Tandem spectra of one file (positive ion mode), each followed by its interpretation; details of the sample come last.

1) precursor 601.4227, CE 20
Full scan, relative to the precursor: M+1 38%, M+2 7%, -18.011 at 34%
strong (>30%): 105.070 [C8H9+] 107.085 [C8H11+] 119.086 [C9H11+] 121.101 131.085 [C10H11+] 133.101 [C10H13+] 135.115 143.082 145.100 [C11H13+] 147.122 157.095 157.103 [C12H13+] 159.118 [C12H15+] 167.105 169.095 171.115 [C13H15+] 172.123 173.133 [C13H17+] 183.119 185.130 195.113 197.132 [C15H17+] 209.132 [C16H17+] 217.096 221.152 [C14H21O2+] 233.154 [C15H21O2+]
medium (5-30%): 143.090 273.151 [C17H21O3+]
Interpretation: The ion is C40H57O4+. Class: Prenol lipids. Estimated probability 1.00. RT = 151 s

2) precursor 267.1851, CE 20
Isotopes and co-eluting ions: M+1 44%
strong (>30%): 166.066 [C12H8N+] 167.068 182.086 183.081 183.093 [C12H11N2+ (loss of C6H12)] 210.116 211.129
medium (5-30%): 107.058 113.956 118.067 128.060 139.053 [C11H7+] 140.044 142.081 156.082 [C11H10N+] 168.079 [C12H10N+ (loss of C6H13N)] 169.059 169.091 184.076 184.097 184.107 184.119 185.103 196.100 211.115 253.159 267.189
weak (<5%): 169.079
Interpretation: The ion is C18H23N2+. Estimated probability 0.91. RT = 49 s

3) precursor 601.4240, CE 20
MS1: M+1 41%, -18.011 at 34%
strong (>30%): 107.086 [C8H11+] 119.085 [C9H11+] 121.102 131.086 [C10H11+] 133.099 133.106 143.088 145.101 [C11H13+] 157.101 [C12H13+] 159.117 [C12H15+] 167.108 [C10H15O2+] 171.119 173.133 [C13H17+] 183.119 197.131 [C15H17+] 233.155 [C15H21O2+]
medium (5-30%): 105.070 [C8H9+] 109.102 [C8H13+] 135.120 147.113 149.097 [C10H13O+] 161.098 180.090 195.117 [C15H15+] 209.133 [C16H17+] 211.146 [C16H19+] 223.152 235.144
Interpretation: The ion is C40H57O4+. Class: Prenol lipids. Estimated probability 1.00. RT = 154 s

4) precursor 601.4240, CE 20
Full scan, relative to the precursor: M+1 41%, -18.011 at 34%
strong (>30%): 105.070 [C8H9+] 107.087 [C8H11+] 119.086 [C9H11+] 121.102 131.088 133.101 [C10H13+] 135.119 143.086 [C11H11+] 145.103 147.117 [C11H15+] 149.097 [C10H13O+] 157.100 [C12H13+] 159.119 [C12H15+] 167.107 [C10H15O2+] 169.101 [C13H13+] 171.119 [C13H15+] 173.134 [C13H17+] 185.133 [C14H17+] 195.119 197.134 [C15H17+] 209.132 [C16H17+] 211.150 [C16H19+] 221.150 233.153 [C15H21O2+]
medium (5-30%): 109.101 [C8H13+] 145.097 183.118 [C14H15+] 223.149 [C17H19+]
Interpretation: The ion is C40H57O4+. Class: Prenol lipids. Estimated probability 1.00. RT = 154 s

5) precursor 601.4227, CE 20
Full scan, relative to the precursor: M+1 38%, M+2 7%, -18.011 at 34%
strong (>30%): 105.071 [C8H9+] 107.085 [C8H11+] 107.091 109.103 [C8H13+] 119.085 [C9H11+] 121.101 131.086 [C10H11+] 133.104 135.084 143.087 [C11H11+] 145.100 [C11H13+] 149.098 [C10H13O+] 157.100 [C12H13+] 159.115 [C12H15+] 163.109 167.107 [C10H15O2+] 169.109 171.121 183.116 [C14H15+] 185.133 [C14H17+] 195.116 [C15H15+] 197.133 [C15H17+] 209.131 [C16H17+] 211.147 [C16H19+] 221.150 223.149 [C17H19+] 233.154 [C15H21O2+] 301.211
Interpretation: The ion is C40H57O4+. Class: Prenol lipids. Estimated probability 1.00. RT = 152 s

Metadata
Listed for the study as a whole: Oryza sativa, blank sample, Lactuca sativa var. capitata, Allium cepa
Acquired on: Waters Xevo G2 Q-Tof
Sample metadata: tissue: leaf, stem; organism: Citrullus lanatus subsp. Vulgaris; cultivar: sugar moon; growth med: soil (promix and vermiculite)
Title: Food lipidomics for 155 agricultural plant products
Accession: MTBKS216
